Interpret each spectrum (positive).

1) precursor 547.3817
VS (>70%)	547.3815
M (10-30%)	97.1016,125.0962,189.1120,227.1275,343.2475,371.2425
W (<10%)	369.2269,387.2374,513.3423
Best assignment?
Ion C27H56NaO9+, likely [M+Na]+ of C27H56O9; structure open. Likely class: Organooxygen compounds. This ion alone may not settle the call. Observed at 322 s.
Peaks: 97.1016 = C7H13+; 189.1120 = C9H17O4+; 227.1275 = C12H19O4+; 547.3815 = C27H56NaO9+ (precursor)

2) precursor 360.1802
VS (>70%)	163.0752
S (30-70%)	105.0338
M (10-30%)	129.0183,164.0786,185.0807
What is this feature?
Ion formula C20H26NO5+; adduct and structure open. Likely class: Benzene and substituted derivatives. Observed at 325 s.
Peaks: 105.0338 = C7H5O+; 129.0183 = C5H5O4+; 163.0752 = C10H11O2+; 185.0807 = C9H13O4+

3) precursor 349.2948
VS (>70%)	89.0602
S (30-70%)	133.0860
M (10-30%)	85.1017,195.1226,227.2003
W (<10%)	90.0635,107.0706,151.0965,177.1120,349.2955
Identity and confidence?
Ion C19H41O5+, likely [M+H]+ of C19H40O5; structure open. Likely class: Organooxygen compounds. Observed at 325 s.
Peaks: 85.1017 = C6H13+; 107.0706 = C4H11O3+; 151.0965 = C6H15O4+; 195.1226 = C8H19O5+; 349.2955 = C19H41O5+ (precursor)
Ranked candidates for C19H40O5 [M+H]+: 43% 2-[2-[2-(2-undecoxyethoxy)ethoxy]ethoxy]ethanol, CCCCCCCCCCCOCCOCCOCCOCCO; 6% 2-[2-[2-[2-(3-methyldecoxy)ethoxy]ethoxy]ethoxy]ethanol, CCCCCCCC(C)CCOCCOCCOCCOCCO; 5% 2-[2-[2-[2-(2-methyldecoxy)ethoxy]ethoxy]ethoxy]ethanol, CCCCCCCCC(C)COCCOCCOCCOCCO; 4% 2-[2-[2-[2-(9-methyldecoxy)ethoxy]ethoxy]ethoxy]ethanol, CC(C)CCCCCCCCOCCOCCOCCOCCO; 3% 2-[2-[2-[2-(4-methyldecoxy)ethoxy]ethoxy]ethoxy]ethanol, CCCCCCC(C)CCCOCCOCCOCCOCCO; 39% not listed

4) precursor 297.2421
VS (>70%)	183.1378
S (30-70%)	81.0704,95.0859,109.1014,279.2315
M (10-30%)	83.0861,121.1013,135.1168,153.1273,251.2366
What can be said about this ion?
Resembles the [M+H-H2O]+ spectrum of FA 14:1 (m/z 209.1900); the precursor differs by +C4H8O2. 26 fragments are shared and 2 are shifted. That gives C18H33O3+. The scaffold is a hypothesis. Observed at 326 s.
Peaks: 81.0704 = C6H9+; 83.0861 = C6H11+; 95.0859 = C7H11+; 109.1014 = C8H13+; 135.1168 = C10H15+; 153.1273 = C10H17O+; 183.1378 = C11H19O2+; 279.2315 = C18H31O2+

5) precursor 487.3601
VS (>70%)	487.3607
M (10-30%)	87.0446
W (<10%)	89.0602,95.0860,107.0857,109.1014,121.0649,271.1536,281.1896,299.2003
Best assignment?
Ion C25H52NaO7+, likely [M+Na]+ of C25H52O7; structure open. Likely class: Organooxygen compounds. This ion alone may not settle the call. Observed at 331 s.
Peaks: 87.0446 = C4H7O2+; 95.0860 = C7H11+; 107.0857 = C8H11+; 109.1014 = C8H13+; 121.0649 = C8H9O+; 487.3607 = C25H52NaO7+ (precursor)

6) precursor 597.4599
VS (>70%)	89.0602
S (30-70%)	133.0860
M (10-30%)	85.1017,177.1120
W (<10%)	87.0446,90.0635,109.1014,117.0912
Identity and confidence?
Ion formula C31H65O10+; adduct and structure open. Likely class: Organooxygen compounds. Observed at 332 s.
Peaks: 85.1017 = C6H13+; 87.0446 = C4H7O2+; 89.0602 = C4H9O2+; 109.1014 = C8H13+; 117.0912 = C6H13O2+; 177.1120 = C8H17O4+

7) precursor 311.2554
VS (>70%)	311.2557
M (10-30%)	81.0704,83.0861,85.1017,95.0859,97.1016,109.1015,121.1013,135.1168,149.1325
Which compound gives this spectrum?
Ion C17H36NaO3+, likely [M+Na]+ of C17H36O3; structure open. This ion alone may not settle the call. Observed at 338 s.
Peaks: 81.0704 = C6H9+; 83.0861 = C6H11+; 85.1017 = C6H13+; 95.0859 = C7H11+; 97.1016 = C7H13+; 109.1015 = C8H13+; 135.1168 = C10H15+; 149.1325 = C11H17+; 311.2557 = C17H36NaO3+ (precursor)

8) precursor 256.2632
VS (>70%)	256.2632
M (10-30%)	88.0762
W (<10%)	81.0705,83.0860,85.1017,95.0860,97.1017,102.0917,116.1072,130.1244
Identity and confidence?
Formula C16H33NO, ion [M+H]+. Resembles Palmitamide (CCCCCCCCCCCCCCCC(N)=O) but not peak for peak; possibly an isomer. In shorthand, FA 16:0 amide. Chain, branch and double-bond positions are not determined. Compound class: Lipids and lipid-like molecules > Fatty Acyls. Observed at 342 s.
Peaks: 81.0705 = C6H9+; 83.0860 = C6H11+; 85.1017 = C6H13+; 88.0762 = C4H10NO+; 95.0860 = C7H11+; 97.1017 = C7H13+; 102.0917 = C5H12NO+; 116.1072 = C6H14NO+; 256.2632 = C16H34NO+ (precursor)

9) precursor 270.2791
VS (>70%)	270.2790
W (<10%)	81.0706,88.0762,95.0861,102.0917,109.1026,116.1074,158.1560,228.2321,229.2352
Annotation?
Ion C17H36NO+, likely [M+H]+ of C17H35NO; structure open. Observed at 346 s.
Peaks: 81.0706 = C6H9+; 88.0762 = C4H10NO+; 95.0861 = C7H11+; 102.0917 = C5H12NO+; 116.1074 = C6H14NO+; 228.2321 = C14H30NO+; 270.2790 = C17H36NO+ (precursor)
Ranked candidates for C17H35NO [M+H]+: 7% N-propyltetradecanamide, CCCCCCCCCCCCCC(=O)NCCC; 4% N,N-dimethylpentadecanamide, CCCCCCCCCCCCCCC(=O)N(C)C; 89% not listed

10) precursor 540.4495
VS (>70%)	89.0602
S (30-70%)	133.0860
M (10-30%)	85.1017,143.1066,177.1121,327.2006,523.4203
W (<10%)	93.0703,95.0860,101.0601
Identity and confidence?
Ion C28H62NO8+, likely [M+NH4]+ of C28H58O8; structure open. Observed at 347 s.
Peaks: 85.1017 = C6H13+; 93.0703 = C7H9+; 95.0860 = C7H11+; 101.0601 = C5H9O2+; 143.1066 = C8H15O2+; 327.2006 = C14H31O8+; 523.4203 = C28H59O8+
Ranked candidates for C28H58O8 [M+NH4]+: 52% CCCCCCCCCCCCCCOCCOCCOCCOCCOCCOCCOCCO; 48% not listed

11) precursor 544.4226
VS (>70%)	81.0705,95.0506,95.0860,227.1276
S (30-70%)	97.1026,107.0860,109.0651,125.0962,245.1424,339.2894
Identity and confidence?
Ion formula C30H58NO7+; adduct and structure open. Observed at 351 s.
Peaks: 81.0705 = C6H9+; 95.0860 = C7H11+; 107.0860 = C8H11+; 109.0651 = C7H9O+; 227.1276 = C12H19O4+; 339.2894 = C21H39O3+

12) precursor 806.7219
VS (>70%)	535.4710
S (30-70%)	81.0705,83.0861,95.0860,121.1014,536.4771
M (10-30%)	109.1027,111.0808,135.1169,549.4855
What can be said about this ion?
[M+NH4]+ of TG 47:2, C50H92O6 (rule-based lipid annotation). Observed at 382 s.
Peaks: 81.0705 = C6H9+; 83.0861 = C6H11+; 95.0860 = C7H11+; 111.0808 = C7H11O+; 135.1169 = C10H15+; 535.4710 = C34H63O4+

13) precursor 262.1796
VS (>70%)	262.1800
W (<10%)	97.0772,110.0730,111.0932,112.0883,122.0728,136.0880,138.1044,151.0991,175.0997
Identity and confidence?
Ion formula C16H24NO2+; adduct and structure open. Observed at 451 s.
Peaks: 122.0728 = C8H10O+•; 136.0880 = C9H12O+•; 151.0991 = C9H13NO+•; 175.0997 = C11H13NO+•; 262.1800 = C16H24NO2+ (precursor)

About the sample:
Study organism: Bike
Mass spectrometer: Q Exactive
Study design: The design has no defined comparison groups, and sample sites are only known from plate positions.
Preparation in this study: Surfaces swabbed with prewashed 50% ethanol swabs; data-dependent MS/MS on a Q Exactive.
This injection: material: swab of bike, helmet or lock surface; extract: 50% ethanol swab; setting: bike and helmet surfaces
Data set: Wide MS Course Human Habitat Group 1
